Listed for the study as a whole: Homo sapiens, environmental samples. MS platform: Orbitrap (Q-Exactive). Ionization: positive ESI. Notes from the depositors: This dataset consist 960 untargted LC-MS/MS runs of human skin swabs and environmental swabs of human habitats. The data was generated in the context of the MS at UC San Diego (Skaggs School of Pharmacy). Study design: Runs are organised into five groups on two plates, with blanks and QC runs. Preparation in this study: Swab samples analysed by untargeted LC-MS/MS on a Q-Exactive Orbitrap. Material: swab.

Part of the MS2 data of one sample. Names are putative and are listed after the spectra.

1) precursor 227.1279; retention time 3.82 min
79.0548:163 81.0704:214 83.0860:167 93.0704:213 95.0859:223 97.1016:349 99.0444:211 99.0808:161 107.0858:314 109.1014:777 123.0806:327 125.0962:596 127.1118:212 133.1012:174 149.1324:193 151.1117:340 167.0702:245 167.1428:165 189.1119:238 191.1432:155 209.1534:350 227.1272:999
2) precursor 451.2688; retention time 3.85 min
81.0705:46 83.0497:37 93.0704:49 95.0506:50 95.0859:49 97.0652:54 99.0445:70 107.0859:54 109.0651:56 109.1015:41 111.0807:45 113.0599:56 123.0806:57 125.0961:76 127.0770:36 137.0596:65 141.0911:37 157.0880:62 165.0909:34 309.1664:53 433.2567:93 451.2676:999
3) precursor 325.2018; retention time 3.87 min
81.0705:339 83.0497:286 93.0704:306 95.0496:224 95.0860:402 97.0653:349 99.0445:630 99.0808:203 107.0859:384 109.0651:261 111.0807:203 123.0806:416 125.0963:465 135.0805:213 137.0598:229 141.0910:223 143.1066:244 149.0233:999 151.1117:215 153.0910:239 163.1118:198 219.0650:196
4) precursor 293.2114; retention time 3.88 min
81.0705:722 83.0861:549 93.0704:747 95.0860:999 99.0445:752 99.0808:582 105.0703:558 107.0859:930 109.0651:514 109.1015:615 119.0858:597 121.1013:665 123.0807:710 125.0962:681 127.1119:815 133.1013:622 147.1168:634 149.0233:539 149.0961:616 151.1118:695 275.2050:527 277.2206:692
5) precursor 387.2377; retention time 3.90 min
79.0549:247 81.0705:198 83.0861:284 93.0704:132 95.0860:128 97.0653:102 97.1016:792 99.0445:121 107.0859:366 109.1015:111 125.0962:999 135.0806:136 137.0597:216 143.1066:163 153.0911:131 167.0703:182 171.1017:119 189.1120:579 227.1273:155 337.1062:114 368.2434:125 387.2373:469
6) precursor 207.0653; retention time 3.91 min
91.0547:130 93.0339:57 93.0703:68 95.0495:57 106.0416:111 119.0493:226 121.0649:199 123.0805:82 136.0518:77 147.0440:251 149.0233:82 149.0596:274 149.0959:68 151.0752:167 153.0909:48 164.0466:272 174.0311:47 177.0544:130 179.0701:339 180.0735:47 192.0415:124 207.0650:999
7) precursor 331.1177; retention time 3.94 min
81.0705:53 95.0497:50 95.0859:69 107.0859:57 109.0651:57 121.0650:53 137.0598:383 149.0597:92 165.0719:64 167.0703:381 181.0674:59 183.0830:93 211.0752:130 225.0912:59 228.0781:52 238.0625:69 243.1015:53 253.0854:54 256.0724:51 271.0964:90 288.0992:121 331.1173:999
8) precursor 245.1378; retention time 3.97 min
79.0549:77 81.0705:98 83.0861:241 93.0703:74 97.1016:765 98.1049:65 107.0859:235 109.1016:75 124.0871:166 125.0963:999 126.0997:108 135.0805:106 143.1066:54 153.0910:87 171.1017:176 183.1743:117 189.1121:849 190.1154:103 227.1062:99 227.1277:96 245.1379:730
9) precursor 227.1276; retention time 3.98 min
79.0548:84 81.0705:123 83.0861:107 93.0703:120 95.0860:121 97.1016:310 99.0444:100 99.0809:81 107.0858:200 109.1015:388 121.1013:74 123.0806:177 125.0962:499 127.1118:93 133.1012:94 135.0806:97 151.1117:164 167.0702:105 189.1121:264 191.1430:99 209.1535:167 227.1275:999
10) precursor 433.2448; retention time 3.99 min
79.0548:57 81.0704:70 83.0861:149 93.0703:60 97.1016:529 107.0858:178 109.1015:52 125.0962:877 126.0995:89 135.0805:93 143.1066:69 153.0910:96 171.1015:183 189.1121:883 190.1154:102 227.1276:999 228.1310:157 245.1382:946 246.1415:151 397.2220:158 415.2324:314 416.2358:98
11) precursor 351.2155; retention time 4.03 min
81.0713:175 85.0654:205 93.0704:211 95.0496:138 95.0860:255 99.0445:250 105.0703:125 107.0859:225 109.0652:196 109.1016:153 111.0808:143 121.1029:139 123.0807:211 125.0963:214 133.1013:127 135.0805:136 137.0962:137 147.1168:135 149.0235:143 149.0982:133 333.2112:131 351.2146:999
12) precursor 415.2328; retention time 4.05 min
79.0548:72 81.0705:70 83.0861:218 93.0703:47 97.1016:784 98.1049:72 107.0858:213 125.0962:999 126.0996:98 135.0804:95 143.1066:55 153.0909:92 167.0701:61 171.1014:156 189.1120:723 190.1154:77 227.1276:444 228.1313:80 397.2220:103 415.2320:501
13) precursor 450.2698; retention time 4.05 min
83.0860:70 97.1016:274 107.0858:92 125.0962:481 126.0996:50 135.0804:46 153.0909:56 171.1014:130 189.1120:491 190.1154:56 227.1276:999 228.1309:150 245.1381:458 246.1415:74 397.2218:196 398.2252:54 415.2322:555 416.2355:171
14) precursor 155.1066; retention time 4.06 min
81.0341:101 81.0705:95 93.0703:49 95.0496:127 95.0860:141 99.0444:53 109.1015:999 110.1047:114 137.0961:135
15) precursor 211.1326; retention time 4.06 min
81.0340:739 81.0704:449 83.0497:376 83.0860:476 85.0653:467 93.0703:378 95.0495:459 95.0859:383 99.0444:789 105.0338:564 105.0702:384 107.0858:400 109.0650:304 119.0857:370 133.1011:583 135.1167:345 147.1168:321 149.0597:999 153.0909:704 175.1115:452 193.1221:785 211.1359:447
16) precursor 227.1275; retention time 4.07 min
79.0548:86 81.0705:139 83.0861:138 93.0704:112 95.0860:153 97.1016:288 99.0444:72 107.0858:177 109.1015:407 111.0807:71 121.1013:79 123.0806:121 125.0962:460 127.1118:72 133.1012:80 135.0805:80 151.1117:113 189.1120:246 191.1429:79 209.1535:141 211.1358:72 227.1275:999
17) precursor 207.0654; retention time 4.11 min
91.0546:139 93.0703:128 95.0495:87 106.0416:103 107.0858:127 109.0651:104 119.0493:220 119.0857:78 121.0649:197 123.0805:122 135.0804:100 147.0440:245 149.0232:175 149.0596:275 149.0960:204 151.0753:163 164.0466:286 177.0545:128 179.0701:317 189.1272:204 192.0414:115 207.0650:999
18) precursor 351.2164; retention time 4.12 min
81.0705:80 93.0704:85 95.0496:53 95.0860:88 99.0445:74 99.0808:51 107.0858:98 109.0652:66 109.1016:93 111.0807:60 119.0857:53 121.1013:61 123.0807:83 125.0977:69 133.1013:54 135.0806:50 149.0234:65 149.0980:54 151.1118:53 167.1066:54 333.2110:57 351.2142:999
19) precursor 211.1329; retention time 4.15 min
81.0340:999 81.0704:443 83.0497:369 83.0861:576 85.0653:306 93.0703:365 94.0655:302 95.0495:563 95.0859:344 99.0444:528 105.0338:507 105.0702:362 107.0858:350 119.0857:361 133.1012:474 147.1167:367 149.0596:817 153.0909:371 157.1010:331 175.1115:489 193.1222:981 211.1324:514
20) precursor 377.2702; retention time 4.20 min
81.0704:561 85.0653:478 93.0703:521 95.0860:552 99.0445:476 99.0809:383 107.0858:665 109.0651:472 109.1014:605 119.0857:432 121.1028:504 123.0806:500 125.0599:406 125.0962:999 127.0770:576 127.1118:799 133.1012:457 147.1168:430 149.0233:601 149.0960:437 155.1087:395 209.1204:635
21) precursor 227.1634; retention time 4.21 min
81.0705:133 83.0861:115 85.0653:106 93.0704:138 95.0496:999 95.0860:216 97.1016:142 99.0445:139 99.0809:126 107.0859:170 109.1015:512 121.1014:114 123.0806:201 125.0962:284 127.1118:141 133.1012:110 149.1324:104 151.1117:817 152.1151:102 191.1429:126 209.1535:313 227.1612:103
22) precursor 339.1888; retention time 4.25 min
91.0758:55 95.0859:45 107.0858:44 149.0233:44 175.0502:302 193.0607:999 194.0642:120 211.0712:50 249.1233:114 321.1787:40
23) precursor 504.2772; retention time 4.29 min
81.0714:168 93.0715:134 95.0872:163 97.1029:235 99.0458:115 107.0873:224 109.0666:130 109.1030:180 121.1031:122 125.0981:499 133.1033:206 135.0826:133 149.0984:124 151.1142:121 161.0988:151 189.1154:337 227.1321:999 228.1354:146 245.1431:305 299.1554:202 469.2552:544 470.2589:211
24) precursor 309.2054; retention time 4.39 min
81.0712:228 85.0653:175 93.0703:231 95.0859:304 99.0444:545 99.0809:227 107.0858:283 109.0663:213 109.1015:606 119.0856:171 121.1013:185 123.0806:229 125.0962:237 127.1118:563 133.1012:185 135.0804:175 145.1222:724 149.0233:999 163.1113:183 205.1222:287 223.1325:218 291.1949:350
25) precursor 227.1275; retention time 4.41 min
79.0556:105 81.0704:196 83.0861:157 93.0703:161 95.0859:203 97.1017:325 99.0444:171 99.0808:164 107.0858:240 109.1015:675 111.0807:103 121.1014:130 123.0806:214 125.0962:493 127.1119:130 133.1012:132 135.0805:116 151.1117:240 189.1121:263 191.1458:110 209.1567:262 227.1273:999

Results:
1 (227.1279): The ion is C12H19O4+. Possibly formed in the source.
Fragment ions: 79.0548 = C6H7+ (C6H12O4 lost); 81.0704 = C6H9+ (C6H10O4 lost); 83.0860 = C6H11+ (C6H8O4 lost); 93.0704 = C7H9+ (C5H10O4 lost); 95.0859 = C7H11+ (C5H8O4 lost); 97.1016 = C7H13+ (C5H6O4 lost); 99.0444 = C5H7O2+ (C7H12O2 lost); 99.0808 = C6H11O+ (C6H8O3 lost); 107.0858 = C8H11+ (C4H8O4 lost); 109.1014 = C8H13+ (C4H6O4 lost); 127.1118 = C8H15O+ (C4H4O3 lost); 149.1324 = C11H17+ (CH2O4 lost); 151.1117 = C10H15O+ (C2H4O3 lost); 167.0702 = C9H11O3+ (C3H8O lost); 189.1119 = C9H17O4+ (C3H2 lost); 227.1272 = precursor
2 (451.2688): Level 4: C25H39O7+.
Fragment ions: 81.0705 = C6H9+; 83.0497 = C5H7O+; 93.0704 = C7H9+; 95.0859 = C7H11+; 97.0652 = C6H9O+; 99.0445 = C5H7O2+; 107.0859 = C8H11+; 109.0651 = C7H9O+; 109.1015 = C8H13+; 111.0807 = C7H11O+; 113.0599 = C6H9O2+; 137.0596 = C8H9O2+; 141.0911 = C8H13O2+; 165.0909 = C10H13O2+; 433.2567 = C25H37O6+ (H2O lost); 451.2676 = precursor
3 (325.2018): C18H29O5+; most likely C18H28O5 as [M+H]+. No structure assigned.
Ranked candidates for C18H28O5 [M+H]+: Hymeglusin, CC(=CC(=O)O)C=C(C)CC(C)CCCCC1OC(=O)C1CO, p=9%; CC12CC3OCCCC3OC1CC1OC3CCCOC3CC1O2, p=5%; something else, p=86%
Fragment ions: 81.0705 = C6H9+; 83.0497 = C5H7O+; 93.0704 = C7H9+; 95.0496 = C6H7O+; 95.0860 = C7H11+; 97.0653 = C6H9O+; 99.0445 = C5H7O2+; 99.0808 = C6H11O+; 107.0859 = C8H11+; 109.0651 = C7H9O+; 111.0807 = C7H11O+; 137.0598 = C8H9O2+ (C10H20O3 lost); 141.0910 = C8H13O2+ (C10H16O3 lost); 143.1066 = C8H15O2+ (C10H14O3 lost); 149.0233 = C8H5O3+ (C10H24O2 lost); 151.1117 = C10H15O+ (C8H14O4 lost); 153.0910 = C9H13O2+ (C9H16O3 lost); 163.1118 = C11H15O+ (C7H14O4 lost)
4 (293.2114): No confident match or formula.
5 (387.2377): The ion is C20H35O7+.
Fragment ions: 79.0549 = C6H7+; 81.0705 = C6H9+; 83.0861 = C6H11+; 93.0704 = C7H9+; 95.0860 = C7H11+; 97.0653 = C6H9O+; 97.1016 = C7H13+; 99.0445 = C5H7O2+; 107.0859 = C8H11+; 109.1015 = C8H13+; 137.0597 = C8H9O2+; 143.1066 = C8H15O2+; 153.0911 = C9H13O2+; 167.0703 = C9H11O3+; 171.1017 = C9H15O3+; 189.1120 = C9H17O4+ (C11H18O3 lost); 227.1273 = C12H19O4+ (C8H16O3 lost); 387.2373 = precursor
6 (207.0653): The ion is C11H11O4+.
Fragment ions: 91.0547 = C7H7+ (C4H4O4 lost); 93.0339 = C6H5O+ (C5H6O3 lost); 93.0703 = C7H9+ (C4H2O4 lost); 95.0495 = C6H7O+ (C5H4O3 lost); 106.0416 = C7H6O+•; 119.0493 = C8H7O+ (C3H4O3 lost); 121.0649 = C8H9O+ (C3H2O3 lost); 136.0518 = C8H8O2+•; 147.0440 = C9H7O2+ (C2H4O2 lost); 149.0233 = C8H5O3+ (C3H6O lost); 149.0596 = C9H9O2+ (C2H2O2 lost); 151.0752 = C9H11O2+ (C2O2 lost); 164.0466 = C9H8O3+•; 174.0311 = C10H6O3+•; 177.0544 = C10H9O3+ (CH2O lost); 179.0701 = C10H11O3+ (CO lost); 192.0415 = C10H8O4+•; 207.0650 = precursor
7 (331.1177): C18H19O6+; most likely C18H18O6 as [M+H]+. No structure assigned.
Fragment ions: 81.0705 = C6H9+; 95.0497 = C6H7O+; 95.0859 = C7H11+; 107.0859 = C8H11+; 109.0651 = C7H9O+; 121.0650 = C8H9O+; 137.0598 = C8H9O2+ (C10H10O4 lost); 149.0597 = C9H9O2+ (C9H10O4 lost); 167.0703 = C9H11O3+ (C9H8O3 lost); 211.0752 = C14H11O2+ (C4H8O4 lost); 225.0912 = C15H13O2+ (C3H6O4 lost); 228.0781 = C14H12O3+•; 238.0625 = C15H10O3+•; 243.1015 = C15H15O3+ (C3H4O3 lost); 253.0854 = C16H13O3+ (C2H6O3 lost); 256.0724 = C15H12O4+•; 271.0964 = C16H15O4+ (C2H4O2 lost); 288.0992 = C16H16O5+•; 331.1173 = precursor
8 (245.1378): The ion is C12H21O5+.
Fragment ions: 79.0549 = C6H7+ (C6H14O5 lost); 81.0705 = C6H9+ (C6H12O5 lost); 83.0861 = C6H11+ (C6H10O5 lost); 93.0703 = C7H9+ (C5H12O5 lost); 97.1016 = C7H13+ (C5H8O5 lost); 107.0859 = C8H11+ (C4H10O5 lost); 109.1016 = C8H13+ (C4H8O5 lost); 143.1066 = C8H15O2+ (C4H6O3 lost); 153.0910 = C9H13O2+ (C3H8O3 lost); 171.1017 = C9H15O3+ (C3H6O2 lost); 189.1121 = C9H17O4+ (C3H4O lost); 227.1277 = C12H19O4+ (H2O lost); 245.1379 = precursor
9 (227.1276): The ion is C12H19O4+. Possibly formed in the source.
Fragment ions: 79.0548 = C6H7+ (C6H12O4 lost); 81.0705 = C6H9+ (C6H10O4 lost); 83.0861 = C6H11+ (C6H8O4 lost); 93.0703 = C7H9+ (C5H10O4 lost); 95.0860 = C7H11+ (C5H8O4 lost); 97.1016 = C7H13+ (C5H6O4 lost); 99.0444 = C5H7O2+ (C7H12O2 lost); 99.0809 = C6H11O+ (C6H8O3 lost); 107.0858 = C8H11+ (C4H8O4 lost); 109.1015 = C8H13+ (C4H6O4 lost); 127.1118 = C8H15O+ (C4H4O3 lost); 151.1117 = C10H15O+ (C2H4O3 lost); 167.0702 = C9H11O3+ (C3H8O lost); 189.1121 = C9H17O4+ (C3H2 lost); 227.1275 = precursor
10 (433.2448): Best ion formula, uncertain: C21H37O9+.
Fragment ions: 79.0548 = C6H7+; 81.0704 = C6H9+; 83.0861 = C6H11+; 93.0703 = C7H9+; 97.1016 = C7H13+; 107.0858 = C8H11+; 109.1015 = C8H13+; 143.1066 = C8H15O2+; 153.0910 = C9H13O2+; 171.1015 = C9H15O3+; 189.1121 = C9H17O4+; 227.1276 = C12H19O4+; 245.1382 = C12H21O5+ (C9H16O4 lost); 397.2220 = C21H33O7+ (2 H2O lost); 415.2324 = C21H35O8+ (H2O lost)
11 (351.2155): C20H31O5+; most likely C20H30O5 as [M+H]+. No structure assigned.
Fragment ions: 85.0654 = C5H9O+; 93.0704 = C7H9+; 95.0496 = C6H7O+; 95.0860 = C7H11+; 99.0445 = C5H7O2+; 105.0703 = C8H9+; 107.0859 = C8H11+; 109.0652 = C7H9O+; 109.1016 = C8H13+; 111.0808 = C7H11O+; 137.0962 = C9H13O+; 147.1168 = C11H15+; 149.0235 = C8H5O3+; 351.2146 = precursor
12 (415.2328): The ion is C21H35O8+.
Fragment ions: 79.0548 = C6H7+; 81.0705 = C6H9+; 83.0861 = C6H11+; 93.0703 = C7H9+; 97.1016 = C7H13+; 107.0858 = C8H11+; 143.1066 = C8H15O2+; 153.0909 = C9H13O2+; 167.0701 = C9H11O3+; 171.1014 = C9H15O3+; 189.1120 = C9H17O4+; 227.1276 = C12H19O4+ (C9H16O4 lost); 397.2220 = C21H33O7+ (H2O lost); 415.2320 = precursor
13 (450.2698): Best ion formula, uncertain: C21H40NO9+.
Fragment ions: 83.0860 = C6H11+; 97.1016 = C7H13+; 107.0858 = C8H11+; 153.0909 = C9H13O2+; 171.1014 = C9H15O3+; 189.1120 = C9H17O4+; 227.1276 = C12H19O4+; 245.1381 = C12H21O5+; 397.2218 = C21H33O7+ (2 H2O + NH3 lost); 415.2322 = C21H35O8+ (H2O + NH3 lost)
14 (155.1066): The ion is C9H15O2+.
Fragment ions: 81.0341 = C5H5O+ (C4H10O lost); 81.0705 = C6H9+ (C3H6O2 lost); 93.0703 = C7H9+ (C2H6O2 lost); 95.0496 = C6H7O+ (C3H8O lost); 95.0860 = C7H11+ (C2H4O2 lost); 99.0444 = C5H7O2+ (C4H8 lost); 109.1015 = C8H13+ (CH2O2 lost); 137.0961 = C9H13O+ (H2O lost)
15 (211.1326): The ion is C12H19O3+.
Fragment ions: 81.0340 = C5H5O+ (C7H14O2 lost); 81.0704 = C6H9+ (C6H10O3 lost); 83.0497 = C5H7O+ (C7H12O2 lost); 83.0860 = C6H11+ (C6H8O3 lost); 85.0653 = C5H9O+ (C7H10O2 lost); 93.0703 = C7H9+ (C5H10O3 lost); 95.0495 = C6H7O+ (C6H12O2 lost); 95.0859 = C7H11+ (C5H8O3 lost); 99.0444 = C5H7O2+ (C7H12O lost); 105.0338 = C7H5O+ (C5H14O2 lost); 105.0702 = C8H9+ (C4H10O3 lost); 107.0858 = C8H11+ (C4H8O3 lost); 109.0650 = C7H9O+ (C5H10O2 lost); 119.0857 = C9H11+ (C3H8O3 lost); 135.1167 = C10H15+ (C2H4O3 lost); 147.1168 = C11H15+ (CH2O2 + H2O lost); 149.0597 = C9H9O2+ (C3H10O lost); 153.0909 = C9H13O2+ (C3H6O lost); 175.1115 = C12H15O+ (2 H2O lost); 193.1221 = C12H17O2+ (H2O lost)
16 (227.1275): The ion is C12H19O4+. Possibly formed in the source.
Fragment ions: 79.0548 = C6H7+ (C6H12O4 lost); 81.0705 = C6H9+ (C6H10O4 lost); 83.0861 = C6H11+ (C6H8O4 lost); 93.0704 = C7H9+ (C5H10O4 lost); 95.0860 = C7H11+ (C5H8O4 lost); 97.1016 = C7H13+ (C5H6O4 lost); 99.0444 = C5H7O2+ (C7H12O2 lost); 107.0858 = C8H11+ (C4H8O4 lost); 109.1015 = C8H13+ (C4H6O4 lost); 111.0807 = C7H11O+ (C5H8O3 lost); 127.1118 = C8H15O+ (C4H4O3 lost); 151.1117 = C10H15O+ (C2H4O3 lost); 189.1120 = C9H17O4+ (C3H2 lost); 227.1275 = precursor
17 (207.0654): The ion is C11H11O4+.
Fragment ions: 91.0546 = C7H7+ (C4H4O4 lost); 93.0703 = C7H9+ (C4H2O4 lost); 95.0495 = C6H7O+ (C5H4O3 lost); 106.0416 = C7H6O+•; 107.0858 = C8H11+ (C3O4 lost); 109.0651 = C7H9O+ (C4H2O3 lost); 119.0493 = C8H7O+ (C3H4O3 lost); 119.0857 = C9H11+ (C2O4 lost); 121.0649 = C8H9O+ (C3H2O3 lost); 147.0440 = C9H7O2+ (C2H4O2 lost); 149.0232 = C8H5O3+ (C3H6O lost); 149.0596 = C9H9O2+ (C2H2O2 lost); 151.0753 = C9H11O2+ (C2O2 lost); 164.0466 = C9H8O3+•; 177.0545 = C10H9O3+ (CH2O lost); 179.0701 = C10H11O3+ (CO lost); 192.0414 = C10H8O4+•; 207.0650 = precursor
18 (351.2164): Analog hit: FA 18:3;O2 | [M+H-H2O]+ | delta +58.0055 | +C2H2O2. Ion formula C20H31O5+. Treat the relationship as a lead only.
Fragment ions: 81.0705 = C6H9+; 93.0704 = C7H9+; 95.0496 = C6H7O+; 95.0860 = C7H11+; 107.0858 = C8H11+; 109.0652 = C7H9O+; 109.1016 = C8H13+; 111.0807 = C7H11O+; 119.0857 = C9H11+; 151.1118 = C10H15O+; 167.1066 = C10H15O2+ (C10H16O3 lost); 351.2142 = precursor
19 (211.1329): C12H19O3+; most likely C12H18O3 as [M+H]+. No structure assigned.
Fragment ions: 81.0340 = C5H5O+ (C7H14O2 lost); 81.0704 = C6H9+ (C6H10O3 lost); 83.0497 = C5H7O+ (C7H12O2 lost); 83.0861 = C6H11+ (C6H8O3 lost); 85.0653 = C5H9O+ (C7H10O2 lost); 93.0703 = C7H9+ (C5H10O3 lost); 95.0495 = C6H7O+ (C6H12O2 lost); 95.0859 = C7H11+ (C5H8O3 lost); 99.0444 = C5H7O2+ (C7H12O lost); 105.0338 = C7H5O+ (C5H14O2 lost); 105.0702 = C8H9+ (C4H10O3 lost); 107.0858 = C8H11+ (C4H8O3 lost); 119.0857 = C9H11+ (C3H8O3 lost); 147.1167 = C11H15+ (CH2O2 + H2O lost); 149.0596 = C9H9O2+ (C3H10O lost); 153.0909 = C9H13O2+ (C3H6O lost); 157.1010 = C12H13+ (3 H2O lost); 175.1115 = C12H15O+ (2 H2O lost); 193.1222 = C12H17O2+ (H2O lost); 211.1324 = precursor
20 (377.2702): Precursor ion composition C23H37O4+; no structure assigned.
Fragment ions: 81.0704 = C6H9+; 85.0653 = C5H9O+; 93.0703 = C7H9+; 95.0860 = C7H11+; 99.0445 = C5H7O2+; 99.0809 = C6H11O+; 107.0858 = C8H11+; 109.0651 = C7H9O+; 109.1014 = C8H13+; 119.0857 = C9H11+; 125.0599 = C7H9O2+; 127.1118 = C8H15O+; 147.1168 = C11H15+; 149.0233 = C8H5O3+
21 (227.1634): The ion is C13H23O3+.
Fragment ions: 81.0705 = C6H9+ (C7H14O3 lost); 83.0861 = C6H11+ (C7H12O3 lost); 85.0653 = C5H9O+ (C8H14O2 lost); 93.0704 = C7H9+ (C6H14O3 lost); 95.0496 = C6H7O+ (C7H16O2 lost); 95.0860 = C7H11+ (C6H12O3 lost); 97.1016 = C7H13+ (C6H10O3 lost); 99.0445 = C5H7O2+ (C8H16O lost); 99.0809 = C6H11O+ (C7H12O2 lost); 107.0859 = C8H11+ (C5H12O3 lost); 109.1015 = C8H13+ (C5H10O3 lost); 127.1118 = C8H15O+ (C5H8O2 lost); 149.1324 = C11H17+ (C2H6O3 lost); 151.1117 = C10H15O+ (C3H8O2 lost); 191.1429 = C13H19O+ (2 H2O lost); 209.1535 = C13H21O2+ (H2O lost)
22 (339.1888): No confident match or formula.
23 (504.2772): Not annotated.
24 (309.2054): Best ion formula, uncertain: C18H29O4+.
Fragment ions: 85.0653 = C5H9O+; 93.0703 = C7H9+; 95.0859 = C7H11+; 99.0444 = C5H7O2+; 99.0809 = C6H11O+; 107.0858 = C8H11+; 109.1015 = C8H13+; 119.0856 = C9H11+ (C9H18O4 lost); 127.1118 = C8H15O+ (C10H14O3 lost); 145.1222 = C8H17O2+ (C10H12O2 lost); 149.0233 = C8H5O3+ (C10H24O lost); 163.1113 = C11H15O+ (C7H14O3 lost); 205.1222 = C13H17O2+ (C5H12O2 lost); 223.1325 = C13H19O3+ (C5H10O lost); 291.1949 = C18H27O3+ (H2O lost)
25 (227.1275): The ion is C12H19O4+.
Fragment ions: 81.0704 = C6H9+ (C6H10O4 lost); 83.0861 = C6H11+ (C6H8O4 lost); 93.0703 = C7H9+ (C5H10O4 lost); 95.0859 = C7H11+ (C5H8O4 lost); 97.1017 = C7H13+ (C5H6O4 lost); 99.0444 = C5H7O2+ (C7H12O2 lost); 99.0808 = C6H11O+ (C6H8O3 lost); 107.0858 = C8H11+ (C4H8O4 lost); 109.1015 = C8H13+ (C4H6O4 lost); 111.0807 = C7H11O+ (C5H8O3 lost); 127.1119 = C8H15O+ (C4H4O3 lost); 151.1117 = C10H15O+ (C2H4O3 lost); 189.1121 = C9H17O4+ (C3H2 lost); 227.1273 = precursor
